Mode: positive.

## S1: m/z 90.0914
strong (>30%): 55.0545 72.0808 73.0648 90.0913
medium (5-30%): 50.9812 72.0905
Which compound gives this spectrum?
Ion formula C4H12NO+; adduct and structure open. Estimated probability 1.00. Retention 6.1 min. CE 57.
Structure candidates for C4H11NO [M+H]+, most likely first: 4-Amino-1-butanol, NCCCCO 0.12 | something else 0.88
Peak formulas, by exact mass: 90.0913: C4H12NO+ (precursor) | 73.0648: C4H9O+ | 72.0808: C4H10N+ | 55.0545: C4H7+

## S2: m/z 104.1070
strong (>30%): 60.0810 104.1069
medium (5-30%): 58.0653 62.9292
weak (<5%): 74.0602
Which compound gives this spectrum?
Ion formula C5H14NO+; adduct and structure open. Class: Organonitrogen compounds. Possibly formed in the source. Estimated probability 1.00. Retention 6.1 min. CE 57.
Peak formulas, by exact mass: 104.1069: C5H14NO+ (precursor) | 74.0602: C3H8NO+ | 60.0810: C3H10N+ | 58.0653: C3H8N+

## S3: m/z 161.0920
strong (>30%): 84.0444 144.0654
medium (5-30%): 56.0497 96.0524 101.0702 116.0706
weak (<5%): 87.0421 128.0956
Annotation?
Ion formula C6H13N2O3+; adduct and structure open. Class: Carboxylic acids and derivatives. Estimated probability 1.00. Retention 6.1 min. CE 57.
Peak formulas, by exact mass: 144.0654: C6H10NO3+ | 116.0706: C5H10NO2+ | 101.0702: C4H9N2O+ | 84.0444: C4H6NO+ | 56.0497: C3H6N+

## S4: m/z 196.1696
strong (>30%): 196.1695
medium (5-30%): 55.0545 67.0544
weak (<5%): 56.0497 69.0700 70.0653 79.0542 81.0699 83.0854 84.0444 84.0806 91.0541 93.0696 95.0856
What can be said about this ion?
C12H22NO+; most likely C12H21NO as [M+H]+. No structure assigned. Estimated probability 0.74. Retention 6.1 min. CE 57.
Structure candidates for C12H21NO [M+H]+, most likely first: 5-[(E)-oct-1-enyl]pyrrolidin-2-one, CCCCCCC=CC1CCC(=O)N1 0.16 | something else 0.84
Peak formulas, by exact mass: 196.1695: C12H22NO+ (precursor) | 95.0856: C7H11+ | 93.0696: C7H9+ | 91.0541: C7H7+ | 84.0806: C5H10N+ | 84.0444: C4H6NO+ | 83.0854: C6H11+ | 81.0699: C6H9+ | 79.0542: C6H7+ | 70.0653: C4H8N+ | 69.0700: C5H9+ | 67.0544: C5H7+ | 56.0497: C3H6N+ | 55.0545: C4H7+

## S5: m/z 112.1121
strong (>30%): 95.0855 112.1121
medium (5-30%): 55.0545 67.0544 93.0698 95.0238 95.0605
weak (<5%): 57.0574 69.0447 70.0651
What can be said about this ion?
Ion formula C7H14N+; adduct and structure open. Estimated probability 1.00. Retention 6.0 min. CE 57.
Peak formulas, by exact mass: 112.1121: C7H14N+ (precursor) | 95.0855: C7H11+ | 70.0651: C4H8N+ | 67.0544: C5H7+ | 55.0545: C4H7+

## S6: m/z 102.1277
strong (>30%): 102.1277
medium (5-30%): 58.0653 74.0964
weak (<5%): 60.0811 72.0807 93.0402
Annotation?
Ion formula C6H16N+; adduct and structure open. Class: Organonitrogen compounds. Estimated probability 1.00. Retention 6.1 min. CE 57.
Peak formulas, by exact mass: 102.1277: C6H16N+ (precursor) | 74.0964: C4H12N+ | 72.0807: C4H10N+ | 60.0811: C3H10N+ | 58.0653: C3H8N+

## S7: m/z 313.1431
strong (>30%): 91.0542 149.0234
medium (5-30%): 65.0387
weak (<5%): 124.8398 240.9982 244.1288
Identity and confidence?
Ion formula C19H21O4+; adduct and structure open. Class: Benzene and substituted derivatives. Estimated probability 1.00. Retention 6.1 min. CE 57.
Peak formulas, by exact mass: 149.0234: C8H5O3+ | 91.0542: C7H7+ | 65.0387: C5H5+

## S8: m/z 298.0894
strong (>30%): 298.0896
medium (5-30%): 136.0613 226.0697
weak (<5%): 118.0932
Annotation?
Ion formula C11H17NNaO7+; adduct and structure open. This ion alone may not settle the call. Estimated probability 0.98. Retention 6.1 min. CE 57.
Peak formulas, by exact mass: 298.0896: C11H17NNaO7+ (precursor) | 136.0613: C4H10NO4+

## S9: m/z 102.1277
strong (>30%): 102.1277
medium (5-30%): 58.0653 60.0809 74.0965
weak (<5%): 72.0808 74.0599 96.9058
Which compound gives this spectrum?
Ion formula C6H16N+; adduct and structure open. Class: Organonitrogen compounds. Estimated probability 1.00. Retention 6.1 min. CE 57.
Peak formulas, by exact mass: 102.1277: C6H16N+ (precursor) | 74.0965: C4H12N+ | 72.0808: C4H10N+ | 60.0809: C3H10N+ | 58.0653: C3H8N+

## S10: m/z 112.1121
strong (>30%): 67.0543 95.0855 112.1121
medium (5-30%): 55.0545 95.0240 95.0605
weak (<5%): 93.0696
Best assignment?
Ion formula C7H14N+; adduct and structure open. Estimated probability 1.00. Retention 6.1 min. CE 57.
Peak formulas, by exact mass: 112.1121: C7H14N+ (precursor) | 95.0855: C7H11+ | 67.0543: C5H7+ | 55.0545: C4H7+

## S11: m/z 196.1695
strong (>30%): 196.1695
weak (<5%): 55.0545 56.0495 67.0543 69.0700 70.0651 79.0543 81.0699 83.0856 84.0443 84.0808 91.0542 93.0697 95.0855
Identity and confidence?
Ion formula C12H22NO+; adduct and structure open. Estimated probability 1.00. Retention 6.0 min. CE 57.
Peak formulas, by exact mass: 196.1695: C12H22NO+ (precursor) | 95.0855: C7H11+ | 93.0697: C7H9+ | 91.0542: C7H7+ | 84.0808: C5H10N+ | 84.0443: C4H6NO+ | 83.0856: C6H11+ | 81.0699: C6H9+ | 79.0543: C6H7+ | 70.0651: C4H8N+ | 69.0700: C5H9+ | 67.0543: C5H7+ | 56.0495: C3H6N+ | 55.0545: C4H7+

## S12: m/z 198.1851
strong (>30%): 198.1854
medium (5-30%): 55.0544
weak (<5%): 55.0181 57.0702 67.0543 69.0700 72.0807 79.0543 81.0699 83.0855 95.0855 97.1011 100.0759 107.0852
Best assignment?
Ion formula C12H24NO+; adduct and structure open. Estimated probability 1.00. Retention 6.1 min. CE 57.
Structure candidates, most likely first: Azacyclotridecan-2-one, O=C1CCCCCCCCCCCN1 as [M+H]+ 0.46 | 5-aminododecanoic acid, CCCCCCCC(N)CCCC(=O)O as [M+H-H2O]+ 0.03 | something else 0.51
Peak formulas, by exact mass: 198.1854: C12H24NO+ (precursor) | 107.0852: C8H11+ | 100.0759: C5H10NO+ | 97.1011: C7H13+ | 95.0855: C7H11+ | 83.0855: C6H11+ | 81.0699: C6H9+ | 79.0543: C6H7+ | 72.0807: C4H10N+ | 69.0700: C5H9+ | 67.0543: C5H7+ | 57.0702: C4H9+ | 55.0544: C4H7+ | 55.0181: C3H3O+

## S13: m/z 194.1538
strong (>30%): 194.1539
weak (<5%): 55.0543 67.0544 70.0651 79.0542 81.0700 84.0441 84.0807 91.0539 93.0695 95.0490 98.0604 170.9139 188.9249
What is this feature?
C12H20NO+; most likely C12H19NO as [M+H]+. No structure assigned. Estimated probability 0.85. Retention 6.0 min. CE 57.
Structure candidates for C12H19NO [M+H]+, most likely first: 1-azatricyclo[7.3.1.05,13]tridecan-2-one, O=C1CCC2CCCC3CCCN1C32 0.15 | 4-methyl-9-azatricyclo[7.3.0.03,5]dodecan-8-one, CC1C2CCC(=O)N3CCCC3CC12 0.06 | C=CCC1CCCC(=O)N2CCCC12 0.05 | something else 0.74
Peak formulas, by exact mass: 194.1539: C12H20NO+ (precursor) | 98.0604: C5H8NO+ | 95.0490: C6H7O+ | 93.0695: C7H9+ | 91.0539: C7H7+ | 84.0807: C5H10N+ | 84.0441: C4H6NO+ | 81.0700: C6H9+ | 79.0542: C6H7+ | 70.0651: C4H8N+ | 67.0544: C5H7+ | 55.0543: C4H7+

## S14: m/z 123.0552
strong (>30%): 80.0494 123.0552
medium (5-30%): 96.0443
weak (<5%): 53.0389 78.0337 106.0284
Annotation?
C6H6N2O, seen as [M+H]+. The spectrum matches Nicotinamide, N=C(O)c1cccnc1 (MSI level 2). Compound class: Organoheterocyclic compounds > Pyridines and derivatives. Retention 6.1 min. CE 57.
Peak formulas, by exact mass: 123.0552: C6H7N2O+ (precursor) | 106.0284: C6H4NO+ | 96.0443: C5H6NO+ | 80.0494: C5H6N+ | 78.0337: C5H4N+ | 53.0389: C4H5+

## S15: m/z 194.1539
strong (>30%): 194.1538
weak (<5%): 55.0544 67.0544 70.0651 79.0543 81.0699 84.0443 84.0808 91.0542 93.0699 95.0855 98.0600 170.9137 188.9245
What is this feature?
C12H20NO+; most likely C12H19NO as [M+H]+. No structure assigned. Estimated probability 0.84. Retention 6.1 min. CE 57.
Structure candidates for C12H19NO [M+H]+, most likely first: 1-azatricyclo[7.3.1.05,13]tridecan-2-one, O=C1CCC2CCCC3CCCN1C32 0.15 | 4-methyl-9-azatricyclo[7.3.0.03,5]dodecan-8-one, CC1C2CCC(=O)N3CCCC3CC12 0.06 | C=CCC1CCCC(=O)N2CCCC12 0.05 | something else 0.74
Peak formulas, by exact mass: 194.1538: C12H20NO+ (precursor) | 98.0600: C5H8NO+ | 95.0855: C7H11+ | 93.0699: C7H9+ | 91.0542: C7H7+ | 84.0808: C5H10N+ | 84.0443: C4H6NO+ | 81.0699: C6H9+ | 79.0543: C6H7+ | 70.0651: C4H8N+ | 67.0544: C5H7+ | 55.0544: C4H7+

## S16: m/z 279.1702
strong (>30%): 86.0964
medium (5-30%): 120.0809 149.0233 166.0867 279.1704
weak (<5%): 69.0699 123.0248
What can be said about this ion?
C15H23N2O3+; most likely C15H22N2O3 as [M+H]+. No structure assigned. Class: Carboxylic acids and derivatives. Estimated probability 1.00. Retention 6.1 min. CE 57.
Structure candidates for C15H22N2O3 [M+H]+, most likely first: H-Ile-Phe, CCC(C)C(N)C(=O)NC(Cc1ccccc1)C(=O)O 0.17 | H-Leu-Phe-OH, CC(C)CC(N)C(=O)NC(Cc1ccccc1)C(=O)O 0.06 | something else 0.77
Peak formulas, by exact mass: 279.1704: C15H23N2O3+ (precursor) | 166.0867: C9H12NO2+ | 149.0233: C8H5O3+ | 120.0809: C8H10N+ | 86.0964: C5H12N+ | 69.0699: C5H9+

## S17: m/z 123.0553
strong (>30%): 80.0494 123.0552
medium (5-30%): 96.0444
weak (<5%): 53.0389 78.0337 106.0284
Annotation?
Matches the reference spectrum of Nicotinamide. Formula C6H6N2O, ion [M+H]+, structure N=C(O)c1cccnc1. A positional isomer or stereoisomer could give the same spectrum. Belongs to Pyridines and derivatives. Retention 6.1 min. CE 57.
Peak formulas, by exact mass: 123.0552: C6H7N2O+ (precursor) | 106.0284: C6H4NO+ | 96.0444: C5H6NO+ | 80.0494: C5H6N+ | 78.0337: C5H4N+ | 53.0389: C4H5+

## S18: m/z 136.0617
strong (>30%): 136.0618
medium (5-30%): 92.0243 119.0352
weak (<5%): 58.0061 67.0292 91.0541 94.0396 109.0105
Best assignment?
Ion formula C5H6N5+; adduct and structure open. Class: Imidazopyrimidines. Estimated probability 1.00. Retention 6.1 min. CE 57.
Peak formulas, by exact mass: 136.0618: C5H6N5+ (precursor) | 119.0352: C5H3N4+ | 94.0396: C4H4N3+ | 92.0243: C4H2N3+ | 67.0292: C3H3N2+

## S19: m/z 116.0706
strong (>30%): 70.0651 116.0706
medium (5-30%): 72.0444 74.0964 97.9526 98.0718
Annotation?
Ion formula C5H10NO2+; adduct and structure open. Class: Carboxylic acids and derivatives. Possibly formed in the source. Estimated probability 1.00. Retention 6.0 min. CE 57.
Peak formulas, by exact mass: 116.0706: C5H10NO2+ (precursor) | 72.0444: C3H6NO+ | 70.0651: C4H8N+

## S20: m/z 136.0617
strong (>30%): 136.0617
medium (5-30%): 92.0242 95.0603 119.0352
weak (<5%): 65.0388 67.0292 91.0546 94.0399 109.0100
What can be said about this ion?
Ion formula C5H6N5+; adduct and structure open. Class: Imidazopyrimidines. Estimated probability 1.00. Retention 6.0 min. CE 57.
Peak formulas, by exact mass: 136.0617: C5H6N5+ (precursor) | 119.0352: C5H3N4+ | 94.0399: C4H4N3+ | 92.0242: C4H2N3+ | 67.0292: C3H3N2+

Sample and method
Organism: Homo sapiens; Rickettsia parkeri
Mass spectrometer: Thermo Q Exactive HF hybrid Orbitrap
Run details: strain: A549; time: 4 days; material: A549 cells; treatment: Rickettsia parkeri infection; genotype: Rickettsia parkeri & human
Study: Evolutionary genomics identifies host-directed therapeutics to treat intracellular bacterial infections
